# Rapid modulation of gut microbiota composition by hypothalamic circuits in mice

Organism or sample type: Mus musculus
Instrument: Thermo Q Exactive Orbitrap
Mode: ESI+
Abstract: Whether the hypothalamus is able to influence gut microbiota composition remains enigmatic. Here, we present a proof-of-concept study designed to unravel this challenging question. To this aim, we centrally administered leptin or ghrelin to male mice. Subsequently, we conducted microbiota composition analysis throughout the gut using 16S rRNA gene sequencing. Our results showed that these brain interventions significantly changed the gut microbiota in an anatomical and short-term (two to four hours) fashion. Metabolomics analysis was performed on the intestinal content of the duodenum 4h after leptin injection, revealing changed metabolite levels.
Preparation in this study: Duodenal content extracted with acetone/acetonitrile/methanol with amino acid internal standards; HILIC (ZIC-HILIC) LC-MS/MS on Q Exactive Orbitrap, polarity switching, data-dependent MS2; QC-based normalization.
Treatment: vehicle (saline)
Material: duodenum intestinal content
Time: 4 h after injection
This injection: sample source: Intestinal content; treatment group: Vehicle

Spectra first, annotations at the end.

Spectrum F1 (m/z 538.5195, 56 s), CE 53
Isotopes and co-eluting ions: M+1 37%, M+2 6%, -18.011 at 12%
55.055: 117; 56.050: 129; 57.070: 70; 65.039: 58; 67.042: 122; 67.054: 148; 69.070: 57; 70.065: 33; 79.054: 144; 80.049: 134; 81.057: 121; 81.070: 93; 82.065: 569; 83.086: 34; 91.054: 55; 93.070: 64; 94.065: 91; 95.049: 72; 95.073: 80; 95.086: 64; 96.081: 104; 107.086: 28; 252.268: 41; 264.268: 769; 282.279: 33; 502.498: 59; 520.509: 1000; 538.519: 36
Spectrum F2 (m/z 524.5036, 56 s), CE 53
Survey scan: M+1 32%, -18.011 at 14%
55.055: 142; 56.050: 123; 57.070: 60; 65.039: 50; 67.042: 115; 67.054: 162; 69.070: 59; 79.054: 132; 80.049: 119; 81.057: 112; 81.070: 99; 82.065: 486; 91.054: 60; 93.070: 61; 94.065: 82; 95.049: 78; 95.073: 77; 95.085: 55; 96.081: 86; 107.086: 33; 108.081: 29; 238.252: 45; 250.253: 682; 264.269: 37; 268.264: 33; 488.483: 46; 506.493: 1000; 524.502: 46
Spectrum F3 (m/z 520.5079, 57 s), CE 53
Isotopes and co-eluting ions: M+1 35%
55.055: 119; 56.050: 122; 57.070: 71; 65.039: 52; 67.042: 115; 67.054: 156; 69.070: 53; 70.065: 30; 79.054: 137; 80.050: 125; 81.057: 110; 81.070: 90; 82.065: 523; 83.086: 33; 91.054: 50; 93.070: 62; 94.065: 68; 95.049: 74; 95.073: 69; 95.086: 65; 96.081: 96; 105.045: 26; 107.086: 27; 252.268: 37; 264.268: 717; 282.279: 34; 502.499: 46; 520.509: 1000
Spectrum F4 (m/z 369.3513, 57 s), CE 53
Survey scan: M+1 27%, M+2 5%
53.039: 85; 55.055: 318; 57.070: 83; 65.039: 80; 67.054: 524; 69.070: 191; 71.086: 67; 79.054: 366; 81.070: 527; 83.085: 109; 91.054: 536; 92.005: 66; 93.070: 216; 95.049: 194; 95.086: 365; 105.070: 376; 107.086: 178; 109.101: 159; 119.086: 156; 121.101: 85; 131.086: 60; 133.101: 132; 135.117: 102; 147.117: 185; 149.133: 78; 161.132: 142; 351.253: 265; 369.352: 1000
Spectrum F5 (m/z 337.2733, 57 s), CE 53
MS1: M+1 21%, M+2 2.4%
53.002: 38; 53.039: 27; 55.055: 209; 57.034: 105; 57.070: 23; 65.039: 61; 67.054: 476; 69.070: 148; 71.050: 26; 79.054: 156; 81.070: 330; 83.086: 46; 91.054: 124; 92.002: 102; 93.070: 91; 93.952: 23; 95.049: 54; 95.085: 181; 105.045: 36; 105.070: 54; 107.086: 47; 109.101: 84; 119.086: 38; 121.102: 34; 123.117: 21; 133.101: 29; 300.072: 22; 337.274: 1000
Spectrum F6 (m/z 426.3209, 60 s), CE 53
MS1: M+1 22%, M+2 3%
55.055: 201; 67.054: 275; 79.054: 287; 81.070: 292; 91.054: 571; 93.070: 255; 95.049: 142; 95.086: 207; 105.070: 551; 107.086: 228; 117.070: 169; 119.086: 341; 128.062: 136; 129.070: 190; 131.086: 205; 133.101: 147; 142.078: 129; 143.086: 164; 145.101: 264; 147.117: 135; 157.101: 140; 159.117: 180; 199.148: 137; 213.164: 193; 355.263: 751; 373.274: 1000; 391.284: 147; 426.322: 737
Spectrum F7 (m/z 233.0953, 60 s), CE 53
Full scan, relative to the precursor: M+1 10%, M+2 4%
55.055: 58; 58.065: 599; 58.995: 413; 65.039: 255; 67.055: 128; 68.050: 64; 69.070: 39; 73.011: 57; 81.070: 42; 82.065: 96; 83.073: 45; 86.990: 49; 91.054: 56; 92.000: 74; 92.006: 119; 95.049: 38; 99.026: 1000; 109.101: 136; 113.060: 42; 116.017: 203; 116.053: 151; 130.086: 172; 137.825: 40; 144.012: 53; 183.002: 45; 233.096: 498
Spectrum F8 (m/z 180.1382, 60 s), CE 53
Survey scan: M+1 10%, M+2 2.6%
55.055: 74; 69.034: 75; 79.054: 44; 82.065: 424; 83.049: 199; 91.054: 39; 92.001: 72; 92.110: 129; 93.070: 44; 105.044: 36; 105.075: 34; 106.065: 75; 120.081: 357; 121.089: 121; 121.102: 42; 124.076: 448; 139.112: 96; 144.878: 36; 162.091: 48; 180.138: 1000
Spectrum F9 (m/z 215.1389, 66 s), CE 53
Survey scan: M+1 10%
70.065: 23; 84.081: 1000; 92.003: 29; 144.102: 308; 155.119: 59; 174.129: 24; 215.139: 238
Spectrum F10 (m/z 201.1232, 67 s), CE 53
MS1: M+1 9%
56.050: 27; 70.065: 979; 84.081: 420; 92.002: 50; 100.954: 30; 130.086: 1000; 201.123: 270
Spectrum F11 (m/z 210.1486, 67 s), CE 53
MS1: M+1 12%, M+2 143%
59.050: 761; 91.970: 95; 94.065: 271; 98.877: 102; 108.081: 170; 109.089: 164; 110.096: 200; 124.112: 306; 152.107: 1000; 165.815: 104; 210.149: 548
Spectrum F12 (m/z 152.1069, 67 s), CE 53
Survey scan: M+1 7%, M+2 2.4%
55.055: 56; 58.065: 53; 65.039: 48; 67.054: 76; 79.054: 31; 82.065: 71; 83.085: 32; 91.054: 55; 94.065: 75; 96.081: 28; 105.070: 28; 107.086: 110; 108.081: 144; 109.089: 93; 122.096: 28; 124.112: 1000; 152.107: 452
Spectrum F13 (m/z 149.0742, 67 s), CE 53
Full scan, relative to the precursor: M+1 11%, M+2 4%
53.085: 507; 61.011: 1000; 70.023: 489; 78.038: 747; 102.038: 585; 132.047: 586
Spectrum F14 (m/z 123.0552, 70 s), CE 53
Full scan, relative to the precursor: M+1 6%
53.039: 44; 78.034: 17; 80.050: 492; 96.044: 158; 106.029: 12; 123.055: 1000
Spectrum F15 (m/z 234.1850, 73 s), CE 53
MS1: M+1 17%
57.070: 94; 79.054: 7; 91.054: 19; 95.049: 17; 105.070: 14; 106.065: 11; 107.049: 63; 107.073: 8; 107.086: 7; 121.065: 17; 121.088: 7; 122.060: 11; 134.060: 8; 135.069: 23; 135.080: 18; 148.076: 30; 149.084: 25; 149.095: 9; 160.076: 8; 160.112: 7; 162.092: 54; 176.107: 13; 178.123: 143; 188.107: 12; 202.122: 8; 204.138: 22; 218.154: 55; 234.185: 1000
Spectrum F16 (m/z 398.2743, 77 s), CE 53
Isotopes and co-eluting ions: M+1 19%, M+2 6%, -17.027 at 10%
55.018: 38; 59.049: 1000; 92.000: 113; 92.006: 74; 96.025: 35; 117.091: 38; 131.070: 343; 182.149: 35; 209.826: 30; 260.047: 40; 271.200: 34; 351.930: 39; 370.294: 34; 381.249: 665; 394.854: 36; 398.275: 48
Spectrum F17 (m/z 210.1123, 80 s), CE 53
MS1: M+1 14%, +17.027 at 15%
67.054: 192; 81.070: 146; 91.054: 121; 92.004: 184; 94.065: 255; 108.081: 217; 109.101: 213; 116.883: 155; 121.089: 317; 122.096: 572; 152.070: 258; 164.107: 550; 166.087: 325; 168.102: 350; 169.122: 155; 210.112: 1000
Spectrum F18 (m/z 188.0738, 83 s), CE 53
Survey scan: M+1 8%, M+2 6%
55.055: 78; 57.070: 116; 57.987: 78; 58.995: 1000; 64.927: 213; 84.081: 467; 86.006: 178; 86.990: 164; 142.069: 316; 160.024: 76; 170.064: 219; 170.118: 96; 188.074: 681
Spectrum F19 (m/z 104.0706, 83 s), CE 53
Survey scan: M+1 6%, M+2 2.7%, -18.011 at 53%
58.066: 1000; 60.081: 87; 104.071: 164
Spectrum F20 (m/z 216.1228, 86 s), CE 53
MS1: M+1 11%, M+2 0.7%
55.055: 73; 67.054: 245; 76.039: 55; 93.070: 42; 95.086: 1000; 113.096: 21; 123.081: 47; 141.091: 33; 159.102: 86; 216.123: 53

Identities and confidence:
F1 (538.5195): ceramide; Cer 18:1;O2/16:0; C34H67NO3; [M+H]+.
Fragment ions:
538.519 = precursor
520.509 = C34H66NO2+ (loss of H2O)
502.498 = C34H64NO+ (loss of 2 H2O)
264.268 = C18H34N+
252.268 = C17H34N+
96.081 = C6H10N+
95.086 = C7H11+
95.049 = C6H7O+
94.065 = C6H8N+
93.070 = C7H9+
91.054 = C7H7+
82.065 = C5H8N+
81.070 = C6H9+
80.049 = C5H6N+
79.054 = C6H7+
69.070 = C5H9+
67.054 = C5H7+
65.039 = C5H5+
57.070 = C4H9+
56.050 = C3H6N+
55.055 = C4H7+
F2 (524.5036): Likely formula C33H65NO3 ([M+H]+, ion C33H66NO3+). Class: Sphingolipids. Confidence 1.00.
Fragment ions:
524.502 = precursor
506.493 = C33H64NO2+ (loss of H2O)
488.483 = C33H62NO+ (loss of 2 H2O)
250.253 = C17H32N+
238.252 = C16H32N+
96.081 = C6H10N+
95.085 = C7H11+
95.049 = C6H7O+
94.065 = C6H8N+
93.070 = C7H9+
91.054 = C7H7+
82.065 = C5H8N+
81.070 = C6H9+
80.049 = C5H6N+
79.054 = C6H7+
69.070 = C5H9+
67.054 = C5H7+
65.039 = C5H5+
57.070 = C4H9+
56.050 = C3H6N+
55.055 = C4H7+
F3 (520.5079): The ion is C34H66NO2+. Class: Sphingolipids. Confidence 1.00.
Fragment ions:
520.509 = precursor
502.499 = C34H64NO+ (loss of H2O)
282.279 = C18H36NO+
264.268 = C18H34N+
252.268 = C17H34N+
96.081 = C6H10N+
95.086 = C7H11+
95.049 = C6H7O+
94.065 = C6H8N+
93.070 = C7H9+
91.054 = C7H7+
83.086 = C6H11+
82.065 = C5H8N+
81.070 = C6H9+
80.050 = C5H6N+
79.054 = C6H7+
70.065 = C4H8N+
69.070 = C5H9+
67.054 = C5H7+
65.039 = C5H5+
57.070 = C4H9+
56.050 = C3H6N+
55.055 = C4H7+
F4 (369.3513): The ion is C27H45+.
Fragment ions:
369.352 = precursor
161.132 = C12H17+
149.133 = C11H17+
147.117 = C11H15+
135.117 = C10H15+
133.101 = C10H13+
131.086 = C10H11+
121.101 = C9H13+
119.086 = C9H11+
109.101 = C8H13+
107.086 = C8H11+
105.070 = C8H9+
95.086 = C7H11+
93.070 = C7H9+
91.054 = C7H7+
83.085 = C6H11+
81.070 = C6H9+
79.054 = C6H7+
71.086 = C5H11+
69.070 = C5H9+
67.054 = C5H7+
65.039 = C5H5+
57.070 = C4H9+
55.055 = C4H7+
53.039 = C4H5+
F5 (337.2733): The ion is C21H37O3+. Confidence 1.00.
Fragment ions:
337.274 = precursor
133.101 = C10H13+
123.117 = C9H15+
121.102 = C9H13+
119.086 = C9H11+
109.101 = C8H13+
107.086 = C8H11+
105.070 = C8H9+
95.085 = C7H11+
95.049 = C6H7O+
93.070 = C7H9+
91.054 = C7H7+
83.086 = C6H11+
81.070 = C6H9+
79.054 = C6H7+
71.050 = C4H7O+
69.070 = C5H9+
67.054 = C5H7+
65.039 = C5H5+
57.070 = C4H9+
57.034 = C3H5O+
55.055 = C4H7+
53.039 = C4H5+
53.002 = C3HO+
F6 (426.3209): [M+NH4]+ of cholic acid (C24H40O5); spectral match. CC(CCC(=O)O)C1CCC2C3C(O)CC4CC(O)CCC4(C)C3CC(O)C12C. Belongs to Lipids and lipid-like molecules / Steroids and steroid derivatives.
Fragment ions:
426.322 = precursor
391.284 = C24H39O4+ (loss of H2O + NH3)
373.274 = C24H37O3+ (loss of 2 H2O + NH3)
355.263 = C24H35O2+ (loss of H9NO3)
213.164 = C16H21+
199.148 = C15H19+
159.117 = C12H15+
157.101 = C12H13+
147.117 = C11H15+
145.101 = C11H13+
143.086 = C11H11+
133.101 = C10H13+
131.086 = C10H11+
129.070 = C10H9+
119.086 = C9H11+
117.070 = C9H9+
107.086 = C8H11+
105.070 = C8H9+
95.086 = C7H11+
93.070 = C7H9+
91.054 = C7H7+
81.070 = C6H9+
79.054 = C6H7+
67.054 = C5H7+
55.055 = C4H7+
F7 (233.0953): Likely formula C9H16N2O3S ([M+H]+, ion C9H17N2O3S+). Class: Carboxylic acids and derivatives.
Fragment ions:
233.096 = precursor
144.012 = C5H6NO2S+ (loss of C4H11NO)
130.086 = C6H12NO2+
116.053 = C5H10NS+
116.017 = C4H6NOS+
113.060 = C6H9O2+
109.101 = C8H13+
99.026 = C5H7S+
91.054 = C7H7+
86.990 = C3H3OS+
82.065 = C5H8N+
81.070 = C6H9+
73.011 = C3H5S+
68.050 = C4H6N+
67.055 = C5H7+
65.039 = C5H5+
58.995 = C2H3S+
58.065 = C3H8N+
55.055 = C4H7+
Chance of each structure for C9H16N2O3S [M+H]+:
0.17 COC(=O)CNC(=O)C1CSC(C)(C)N1
0.13 CC(NC(=O)C1CSC(C)(C)N1)C(=O)O (in silico)
0.70 not listed
F8 (180.1382): The ion is C11H18NO+.
Fragment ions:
180.138 = precursor
139.112 = C9H15O+ (loss of C2H3N)
124.076 = C7H10NO+ (loss of C4H8)
121.102 = C9H13+ (loss of C2H5NO)
121.089 = C8H11N+•
120.081 = C8H10N+ (loss of C3H8O)
106.065 = C7H8N+ (loss of C4H10O)
93.070 = C7H9+ (loss of C4H9NO)
91.054 = C7H7+ (loss of C4H11NO)
83.049 = C5H7O+ (loss of C6H11N)
82.065 = C5H8N+ (loss of C6H10O)
79.054 = C6H7+
69.034 = C4H5O+
55.055 = C4H7+
F9 (215.1389): The ion is C10H19N2O3+.
Fragment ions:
215.139 = precursor
155.119 = C8H15N2O+ (loss of C2H4O2)
144.102 = C7H14NO2+ (loss of C3H5NO)
84.081 = C5H10N+
F10 (201.1232): Likely formula C9H16N2O3 ([M+H]+, ion C9H17N2O3+). Class: Carboxylic acids and derivatives.
Fragment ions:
201.123 = precursor
130.086 = C6H12NO2+ (loss of C3H5NO)
84.081 = C5H10N+
70.065 = C4H8N+
F11 (210.1486): The ion is C12H20NO2+. Confidence 0.99.
Fragment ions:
210.149 = precursor
152.107 = C9H14NO+ (loss of C3H6O)
124.112 = C8H14N+ (loss of C4H6O2)
110.096 = C7H12N+
108.081 = C7H10N+
94.065 = C6H8N+
59.050 = C3H7O+
F12 (152.1069): The ion is C9H14NO+.
Fragment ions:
152.107 = precursor
124.112 = C8H14N+ (loss of CO)
108.081 = C7H10N+ (loss of C2H4O)
107.086 = C8H11+ (loss of CH3NO)
94.065 = C6H8N+ (loss of C3H6O)
91.054 = C7H7+ (loss of C2H7NO)
82.065 = C5H8N+ (loss of C4H6O)
67.054 = C5H7+ (loss of C4H7NO)
65.039 = C5H5+ (loss of C4H9NO)
58.065 = C3H8N+ (loss of C6H6O)
55.055 = C4H7+ (loss of C5H7NO)
F13 (149.0742): Likely formula C5H12N2OS ([M+H]+, ion C5H13N2OS+). Class: Carboxylic acids and derivatives. Confidence 0.95.
Fragment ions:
132.047 = C5H10NOS+ (loss of NH3)
102.038 = C4H8NS+ (loss of CH5NO)
78.038 = C2H8NS+ (loss of C3H5NO)
61.011 = C2H5S+ (loss of C3H8N2O)
Chance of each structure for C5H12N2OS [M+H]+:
0.46 3-amino-N-(2-sulfanylethyl)propanamide, NCCC(=O)NCCS
0.03 S-(2-aminoethyl) 3-aminopropanethioate, NCCSC(=O)CCN
0.51 not listed
F14 (123.0552): [M+H]+ of Nicotinamide (C6H6N2O); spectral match. NC(=O)c1cccnc1. Belongs to Organoheterocyclic compounds / Pyridines and derivatives.
Fragment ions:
123.055 = precursor
106.029 = C6H4NO+ (loss of NH3)
96.044 = C5H6NO+ (loss of HCN)
80.050 = C5H6N+ (loss of HNCO)
78.034 = C5H4N+ (loss of CH3NO)
53.039 = C4H5+ (loss of C2H2N2O)
F15 (234.1850): Likely formula C15H23NO ([M+H]+, ion C15H24NO+).
Fragment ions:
234.185 = precursor
218.154 = C14H20NO+ (loss of CH4)
204.138 = C13H18NO+ (loss of C2H6)
178.123 = C11H16NO+ (loss of C4H8)
176.107 = C11H14NO+ (loss of C4H10)
162.092 = C10H12NO+ (loss of C5H12)
160.112 = C11H14N+ (loss of C4H10O)
149.084 = C9H11NO+•
148.076 = C9H10NO+ (loss of C6H14)
135.080 = C9H11O+ (loss of C6H13N)
135.069 = C8H9NO+•
134.060 = C8H8NO+
122.060 = C7H8NO+
121.065 = C8H9O+
107.086 = C8H11+
107.049 = C7H7O+
106.065 = C7H8N+
105.070 = C8H9+
95.049 = C6H7O+
91.054 = C7H7+
79.054 = C6H7+
57.070 = C4H9+
Chance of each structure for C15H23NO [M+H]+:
0.12 2,6-ditert-butyl-4-methanimidoylphenol, CC(C)(C)c1cc(C=N)cc(C(C)(C)C)c1O
0.88 not listed
F16 (398.2743): Likely formula C18H36O8 ([M+NH4]+, ion C18H40NO8+). Class: Organooxygen compounds. Confidence 0.92.
Fragment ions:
398.275 = precursor
381.249 = C18H37O8+ (loss of NH3)
131.070 = C6H11O3+
59.049 = C3H7O+
Chance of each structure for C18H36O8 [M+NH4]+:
0.20 CC(O)COC(C)COC(C)COC(C)COC(C)COC(C)C(=O)O (in silico)
0.03 CC(O)COC(C)COC(C)COC(C)C(=O)OC(C)COC(C)CO
0.77 not listed
F17 (210.1123): The ion is C11H16NO3+. Confidence 0.99.
Fragment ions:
210.112 = precursor
168.102 = C9H14NO2+ (loss of C2H2O)
166.087 = C9H12NO2+ (loss of C2H4O)
164.107 = C10H14NO+ (loss of CH2O2)
152.070 = C8H10NO2+ (loss of C3H6O)
122.096 = C8H12N+ (loss of C3H4O3)
121.089 = C8H11N+•
109.101 = C8H13+
108.081 = C7H10N+
94.065 = C6H8N+
91.054 = C7H7+
81.070 = C6H9+
67.054 = C5H7+
F18 (188.0738): The ion is C8H14NO2S+. Class: Carboxylic acids and derivatives. Confidence 1.00.
Fragment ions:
188.074 = precursor
170.064 = C8H12NOS+ (loss of H2O)
142.069 = C7H12NS+ (loss of CH2O2)
86.990 = C3H3OS+
86.006 = C3H4NS+
84.081 = C5H10N+
58.995 = C2H3S+
57.070 = C4H9+
55.055 = C4H7+
F19 (104.0706): The ion is C4H10NO2+. Class: Carboxylic acids and derivatives. Confidence 1.00.
Fragment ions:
104.071 = precursor
60.081 = C3H10N+ (loss of CO2)
58.066 = C3H8N+ (loss of CH2O2)
Chance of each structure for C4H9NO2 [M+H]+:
0.07 Dimethylglycine, CN(C)CC(=O)O
0.06 N-Ethylglycine, CCNCC(=O)O
0.05 2-aminobutyric acid, CCC(N)C(=O)O
0.04 3-amino-1-hydroxybutan-2-one, CC(N)C(=O)CO
0.78 not listed
F20 (216.1228): The ion is C10H18NO4+.
Fragment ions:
216.123 = precursor
159.102 = C8H15O3+ (loss of C2H3NO)
123.081 = C8H11O+ (loss of C2H7NO3)
95.086 = C7H11+
93.070 = C7H9+
76.039 = C2H6NO2+
67.054 = C5H7+
55.055 = C4H7+
